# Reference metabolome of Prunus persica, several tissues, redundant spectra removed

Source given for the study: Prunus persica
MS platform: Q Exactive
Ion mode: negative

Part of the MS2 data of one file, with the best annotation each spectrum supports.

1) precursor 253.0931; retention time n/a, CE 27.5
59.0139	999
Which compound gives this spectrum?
Ion formula C9H17O8-; adduct and structure open. Confidence 1.00.
Annotated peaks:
59.0139 C2H3O2-
Chance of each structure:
2-(alpha-galactosyl)glycerol, OCC(CO)OC1OC(CO)C(O)C(O)C1O as [M-H]- (0.27)
3-ethoxy-6-(hydroxymethyl)oxane-2,4,5-triol, CCOC1C(O)OC(CO)C(O)C1O as [M+HCOO]- (0.05)
Methyl beta-galactoside, COC1OC(CO)C(O)C(O)C1O as [M+CH3COO]- (0.05)
6-(ethoxymethyl)oxane-2,3,4,5-tetrol, CCOCC1OC(O)C(O)C(O)C1O as [M+HCOO]- (0.04)
Quebrachitol, COC1C(O)C(O)C(O)C(O)C1O as [M+CH3COO]- (0.03)
none of these (0.56)

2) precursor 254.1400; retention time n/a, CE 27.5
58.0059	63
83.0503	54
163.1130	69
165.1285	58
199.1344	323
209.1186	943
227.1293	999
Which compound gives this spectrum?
Tentative composition C13H20NO4-. Confidence 0.79.
Annotated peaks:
227.1293 C12H19O4-
209.1186 C12H17O3-
199.1344 C11H19O3-
165.1285 C11H17O-
163.1130 C11H15O-
83.0503 C5H7O-

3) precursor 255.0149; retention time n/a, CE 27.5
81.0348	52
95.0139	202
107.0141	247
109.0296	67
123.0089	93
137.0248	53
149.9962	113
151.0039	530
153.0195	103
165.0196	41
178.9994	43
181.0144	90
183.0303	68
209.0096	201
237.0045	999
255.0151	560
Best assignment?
Ion formula C10H7O8-; adduct and structure open. Confidence 1.00.
Annotated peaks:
255.0151 precursor
209.0096 C9H5O6-
183.0303 C8H7O5-
181.0144 C8H5O5-
165.0196 C8H5O4-
153.0195 C7H5O4-
137.0248 C7H5O3-
109.0296 C6H5O2-
95.0139 C5H3O2-

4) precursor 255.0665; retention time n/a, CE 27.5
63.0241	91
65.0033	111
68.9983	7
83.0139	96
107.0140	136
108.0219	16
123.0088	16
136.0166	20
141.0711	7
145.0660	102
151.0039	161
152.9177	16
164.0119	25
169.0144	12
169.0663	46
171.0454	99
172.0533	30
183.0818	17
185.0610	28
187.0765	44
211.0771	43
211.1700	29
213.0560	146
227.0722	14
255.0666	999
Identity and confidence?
[M-H]-, C15H12O4, O=C1CC(c2ccccc2)Oc2cc(O)cc(O)c21, Pinocembrin [level 2] Regioisomers cannot be ruled out by MS2. (Phenylpropanoids and polyketides / Flavonoids).
Annotated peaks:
255.0666 precursor
227.0722 C14H11O3-
213.0560 C13H9O3-
211.0771 C14H11O2-
185.0610 C12H9O2-
183.0818 C13H11O-
172.0533 C11H8O2-•
171.0454 C11H7O2-
169.0663 C12H9O-
141.0711 C11H9-
136.0166 C7H4O3-•
83.0139 C4H3O2-
68.9983 C3HO2-
65.0033 C4HO-
63.0241 C5H3-

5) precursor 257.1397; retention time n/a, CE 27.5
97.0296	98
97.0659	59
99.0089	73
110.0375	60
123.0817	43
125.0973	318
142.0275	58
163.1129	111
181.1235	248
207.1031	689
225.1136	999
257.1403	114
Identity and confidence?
Likely formula C13H22O5 ([M-H]-, ion C13H21O5-). Class: Keto acids and derivatives. Confidence 0.97.
Annotated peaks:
257.1403 precursor
225.1136 C12H17O4-
207.1031 C12H15O3-
181.1235 C11H17O2-
163.1129 C11H15O-
125.0973 C8H13O-
123.0817 C8H11O-
99.0089 C4H3O3-
97.0659 C6H9O-
97.0296 C5H5O2-
Chance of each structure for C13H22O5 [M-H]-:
COC(=O)CCCCCCCC(=O)CCC(=O)O (in silico) (0.19)
none of these (0.81)

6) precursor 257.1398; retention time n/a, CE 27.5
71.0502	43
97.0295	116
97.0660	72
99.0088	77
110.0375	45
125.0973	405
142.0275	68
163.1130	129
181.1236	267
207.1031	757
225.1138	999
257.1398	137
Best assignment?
Likely formula C13H22O5 ([M-H]-, ion C13H21O5-). Class: Keto acids and derivatives. Confidence 0.97.
Annotated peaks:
257.1398 precursor
225.1138 C12H17O4-
207.1031 C12H15O3-
181.1236 C11H17O2-
163.1130 C11H15O-
125.0973 C8H13O-
99.0088 C4H3O3-
97.0660 C6H9O-
97.0295 C5H5O2-
71.0502 C4H7O-
Chance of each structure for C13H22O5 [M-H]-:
COC(=O)CCCCCCCC(=O)CCC(=O)O (in silico) (0.19)
none of these (0.81)

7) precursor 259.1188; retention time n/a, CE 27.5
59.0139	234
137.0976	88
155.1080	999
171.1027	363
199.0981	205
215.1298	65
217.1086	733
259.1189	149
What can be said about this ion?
Ion formula C12H19O6-; adduct and structure open. Confidence 1.00.
Annotated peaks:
259.1189 precursor
217.1086 C10H17O5-
215.1298 C11H19O4-
199.0981 C10H15O4-
171.1027 C9H15O3-
155.1080 C9H15O2-
137.0976 C9H13O-
59.0139 C2H3O2-

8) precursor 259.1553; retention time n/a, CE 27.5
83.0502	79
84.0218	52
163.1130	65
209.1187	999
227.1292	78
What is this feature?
Likely formula C13H24O5 ([M-H]-, ion C13H23O5-). Confidence 0.99.
Annotated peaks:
227.1292 C12H19O4-
209.1187 C12H17O3-
163.1130 C11H15O-
83.0502 C5H7O-

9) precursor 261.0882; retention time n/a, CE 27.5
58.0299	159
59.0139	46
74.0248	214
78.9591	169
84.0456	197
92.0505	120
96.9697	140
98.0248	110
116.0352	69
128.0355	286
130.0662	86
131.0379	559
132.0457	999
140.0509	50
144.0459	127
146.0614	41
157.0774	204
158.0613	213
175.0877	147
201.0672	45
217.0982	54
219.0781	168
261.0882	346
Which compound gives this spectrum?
Likely formula C13H14N2O4 ([M-H]-, ion C13H13N2O4-). Confidence 0.98.
Annotated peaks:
261.0882 precursor
219.0781 C11H11N2O3-
217.0982 C12H13N2O2-
201.0672 C11H9N2O2-
175.0877 C10H11N2O-
158.0613 C10H8NO-
157.0774 C10H9N2-
146.0614 C9H8NO-
144.0459 C9H6NO-
140.0509 C10H6N-
132.0457 C8H6NO-
131.0379 C8H5NO-•
130.0662 C9H8N-
128.0355 C5H6NO3-
116.0352 C4H6NO3-
98.0248 C4H4NO2-
92.0505 C6H6N-
84.0456 C4H6NO-
74.0248 C2H4NO2-
59.0139 C2H3O2-
58.0299 C2H4NO-
Chance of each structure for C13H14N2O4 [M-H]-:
2-acetamido-3-(2-oxo-1,3-dihydroindol-3-yl)propanoic acid, CC(=O)NC(CC1C(=O)Nc2ccccc21)C(=O)O (0.11)
CC(=O)N1C(C(=O)O)CC2(O)c3ccccc3NC12 (0.09)
none of these (0.80)

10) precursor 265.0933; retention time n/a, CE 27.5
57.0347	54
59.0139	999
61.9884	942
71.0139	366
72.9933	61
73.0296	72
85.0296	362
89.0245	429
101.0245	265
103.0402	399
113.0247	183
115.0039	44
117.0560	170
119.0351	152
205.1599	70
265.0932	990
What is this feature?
Ion formula C10H17O8-; adduct and structure open. Class: Organooxygen compounds. Confidence 1.00.
Annotated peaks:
265.0932 precursor
119.0351 C4H7O4-
117.0560 C5H9O3-
115.0039 C4H3O4-
113.0247 C5H5O3-
103.0402 C4H7O3-
101.0245 C4H5O3-
89.0245 C3H5O3-
85.0296 C4H5O2-
73.0296 C3H5O2-
72.9933 C2HO3-
71.0139 C3H3O2-
59.0139 C2H3O2-
57.0347 C3H5O-

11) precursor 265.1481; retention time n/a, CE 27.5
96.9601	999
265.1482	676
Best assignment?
Likely formula C12H26O4S ([M-H]-, ion C12H25O4S-). Class: Organic sulfuric acids and derivatives. Confidence 0.91.
Annotated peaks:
265.1482 precursor
96.9601 HO4S-
Chance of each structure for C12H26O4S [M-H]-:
Dodecyl sulfate, CCCCCCCCCCCCOS(=O)(=O)O (0.30)
dodecan-6-yl hydrogen sulfate, CCCCCCC(CCCCC)OS(=O)(=O)O (0.06)
dodecan-5-yl hydrogen sulfate, CCCCCCCC(CCCC)OS(=O)(=O)O (0.06)
2-methylundecyl hydrogen sulfate, CCCCCCCCCC(C)COS(=O)(=O)O (0.05)
7-methylundecyl hydrogen sulfate, CCCCC(C)CCCCCCOS(=O)(=O)O (0.05)
none of these (0.48)

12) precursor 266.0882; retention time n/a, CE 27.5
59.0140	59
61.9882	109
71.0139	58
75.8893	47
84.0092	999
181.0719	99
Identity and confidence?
Tentative composition C9H16NO8-. Confidence 0.78.
Annotated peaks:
181.0719 C6H13O6-
84.0092 C3H2NO2-
71.0139 C3H3O2-
59.0140 C2H3O2-

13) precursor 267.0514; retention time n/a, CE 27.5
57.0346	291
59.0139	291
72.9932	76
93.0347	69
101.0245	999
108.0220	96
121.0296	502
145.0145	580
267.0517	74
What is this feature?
Ion formula C12H11O7-; adduct and structure open. Class: Benzene and substituted derivatives. Confidence 1.00.
Annotated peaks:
267.0517 precursor
145.0145 C5H5O5-
121.0296 C7H5O2-
101.0245 C4H5O3-
93.0347 C6H5O-
72.9932 C2HO3-
59.0139 C2H3O2-
57.0346 C3H5O-

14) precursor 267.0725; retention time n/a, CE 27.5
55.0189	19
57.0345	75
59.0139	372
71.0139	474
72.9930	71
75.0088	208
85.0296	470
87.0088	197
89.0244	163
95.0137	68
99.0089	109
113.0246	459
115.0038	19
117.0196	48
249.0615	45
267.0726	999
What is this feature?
Likely formula C9H16O9 ([M-H]-, ion C9H15O9-). Confidence 0.99.
Annotated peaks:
267.0726 precursor
249.0615 C9H13O8-
117.0196 C4H5O4-
115.0038 C4H3O4-
113.0246 C5H5O3-
99.0089 C4H3O3-
95.0137 C5H3O2-
89.0244 C3H5O3-
87.0088 C3H3O3-
85.0296 C4H5O2-
75.0088 C2H3O3-
72.9930 C2HO3-
71.0139 C3H3O2-
59.0139 C2H3O2-
57.0345 C3H5O-
55.0189 C3H3O-
Chance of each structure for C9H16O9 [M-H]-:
O=C(O)C1OC(OCC(O)CO)C(O)C(O)C1O (in silico) (0.06)
O=C(O)C1OC(C(O)C(O)CO)C(O)C(O)C1O (0.05)
O=C(O)C1OC(OC(CO)CO)C(O)C(O)C1O (in silico) (0.04)
none of these (0.85)

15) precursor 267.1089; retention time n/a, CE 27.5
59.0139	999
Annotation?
Ion formula C10H19O8-; adduct and structure open. Confidence 0.97.
Annotated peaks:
59.0139 C2H3O2-

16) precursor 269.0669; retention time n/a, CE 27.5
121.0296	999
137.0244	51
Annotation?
Likely formula C12H14O7 ([M-H]-, ion C12H13O7-). Confidence 0.95.
Annotated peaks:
137.0244 C7H5O3-
121.0296 C7H5O2-

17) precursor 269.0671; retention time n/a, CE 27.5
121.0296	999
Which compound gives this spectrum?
Likely formula C12H14O7 ([M-H]-, ion C12H13O7-). Confidence 0.96.
Annotated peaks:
121.0296 C7H5O2-

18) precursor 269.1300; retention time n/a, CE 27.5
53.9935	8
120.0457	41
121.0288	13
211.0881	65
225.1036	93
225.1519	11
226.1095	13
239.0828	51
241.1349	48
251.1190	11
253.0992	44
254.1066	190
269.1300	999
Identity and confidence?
Likely formula C16H18N2O2 ([M-H]-, ion C16H17N2O2-). Confidence 0.97.
Annotated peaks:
269.1300 precursor
254.1066 C15H14N2O2-•
253.0992 C15H13N2O2-
251.1190 C16H15N2O-
241.1349 C15H17N2O-
239.0828 C14H11N2O2-
225.1036 C14H13N2O-
211.0881 C13H11N2O-
121.0288 C7H5O2-
120.0457 C7H6NO-
